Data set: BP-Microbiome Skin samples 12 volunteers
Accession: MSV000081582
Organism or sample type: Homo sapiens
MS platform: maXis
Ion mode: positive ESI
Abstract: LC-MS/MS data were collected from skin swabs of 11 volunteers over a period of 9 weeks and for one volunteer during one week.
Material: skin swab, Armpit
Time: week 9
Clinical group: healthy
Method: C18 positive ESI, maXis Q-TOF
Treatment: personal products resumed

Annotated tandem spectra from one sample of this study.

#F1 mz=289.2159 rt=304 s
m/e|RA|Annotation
90.978|85|
119.087|105|C9H11+
125.098|95|
129.072|91|
133.101|98|C10H13+
145.103|137|
157.109|106|
161.133|128|C12H17+
171.117|198|C13H15+
175.109|89|
185.134|153|C14H17+
189.128|99|C13H17O+
197.133|150|
199.147|88|C15H19+ loss of C4H10O2
213.165|210|C16H21+ loss of C3H8O2
223.143|86|
229.190|96|
253.193|531|C19H25+ loss of 2 H2O
270.129|99|
271.205|999|C19H27O+ loss of H2O
272.210|192|
289.216|318|C19H29O2+ precursor
Result: Ion formula C19H29O2+; adduct and structure open.
Structure candidates for C19H28O2 [M+H]+, most likely first: androstanedione, CC12CCC3C(CCC4CC(=O)CCC43C)C1CCC2=O (0.06); CC12CC3CCC4CC(=O)CCC4(C)C3CC1CCC2=O (0.04); other (0.90)

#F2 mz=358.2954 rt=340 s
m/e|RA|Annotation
86.059|41|C4H8NO+
90.997|58|
95.046|39|
104.070|466|C4H10NO2+
104.092|46|
105.067|56|
105.097|53|
111.084|45|
121.100|41|C9H13+
122.081|128|C4H12NO3+
123.118|41|
136.117|54|
163.080|53|
204.931|39|
219.209|47|
220.934|61|
288.931|40|
293.742|45|
303.121|45|
311.196|45|
340.288|81|
358.294|999|C20H40NO4+ precursor
Result: Ion formula C20H40NO4+; adduct and structure open.

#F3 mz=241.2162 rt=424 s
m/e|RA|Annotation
81.070|158|C6H9+
83.087|318|C6H11+
97.065|227|C6H9O+
99.117|166|C7H15+
113.101|152|
113.128|152|
121.101|296|C9H13+
123.121|205|
125.096|310|C8H13O+
127.146|177|
129.090|180|C7H13O2+
135.116|266|
139.151|160|
143.106|172|C8H15O2+ loss of C7H14
181.158|255|C12H21O+ loss of C3H8O
181.180|166|
181.204|213|
185.158|191|
187.161|216|
205.194|999|C15H25+ loss of 2 H2O
223.205|711|C15H27O+ loss of H2O
241.214|318|C15H29O2+ precursor
Result: Ion formula C15H29O2+; adduct and structure open.

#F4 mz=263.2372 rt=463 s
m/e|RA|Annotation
95.083|435|
105.069|387|C8H9+
111.863|201|
133.101|516|C10H13+
147.118|451|C11H15+
149.133|483|C11H17+
165.167|580|
177.159|491|
179.181|548|
189.162|435|C14H21+ loss of C4H10O
218.195|322|
245.227|854|C18H29+ loss of H2O
247.083|290|
263.236|999|C18H31O+ precursor
Result: Ion formula C18H31O+; adduct and structure open.

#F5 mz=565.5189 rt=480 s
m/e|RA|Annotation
95.084|110|
97.066|108|
109.101|116|C8H13+
111.081|232|C7H11O+
123.119|110|
135.116|122|C10H15+
141.163|107|C10H21+
147.810|129|
153.129|143|C10H17O+
163.148|154|C12H19+
181.159|216|C12H21O+
185.150|162|
199.170|223|C12H23O2+
247.240|580|C18H31+
265.253|999|C18H33O+
265.300|107|
266.260|129|
283.265|719|C18H35O2+
284.268|220|
511.484|165|C36H63O+ loss of 3 H2O
547.507|188|C36H67O3+ loss of H2O
548.497|157|
Result: Ion formula C36H69O4+; adduct and structure open.
